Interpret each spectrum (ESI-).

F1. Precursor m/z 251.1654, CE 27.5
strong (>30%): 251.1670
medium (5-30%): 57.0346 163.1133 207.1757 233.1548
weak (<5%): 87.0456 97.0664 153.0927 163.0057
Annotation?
Composition C15H23O3-; not identified further. Confidence 1.00.
Peaks:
  251.1670: C15H23O3- (precursor)
  233.1548: C15H21O2- (loss of H2O)
  207.1757: C14H23O- (loss of CO2)
  163.1133: C11H15O- (loss of C4H8O2)
  153.0927: C9H13O2- (loss of C6H10O)
  97.0664: C6H9O-
  87.0456: C4H7O2-
  57.0346: C3H5O-

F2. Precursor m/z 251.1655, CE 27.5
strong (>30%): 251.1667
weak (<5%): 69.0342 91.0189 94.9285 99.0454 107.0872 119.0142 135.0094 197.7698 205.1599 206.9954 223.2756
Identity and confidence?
Composition C15H23O3-; not identified further. Confidence 0.99.
Peaks:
  251.1667: C15H23O3- (precursor)
  205.1599: C14H21O- (loss of CH2O2)
  107.0872: C8H11-
  99.0454: C5H7O2-
  69.0342: C4H5O-

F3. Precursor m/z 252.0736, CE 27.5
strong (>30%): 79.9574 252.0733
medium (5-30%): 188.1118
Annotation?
Ion C9H18NO3S2-, likely [M-H]- of C9H19NO3S2; structure open. Confidence 0.97.
Peaks:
  252.0733: C9H18NO3S2- (precursor)
  188.1118: C9H18NOS- (loss of O2S)

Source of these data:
Source given for the study: Persicaria chinensis
Acquired on: Q Exactive
Dataset: Reference metabolome of Persicaria chinensis, several tissues, redundant spectra removed
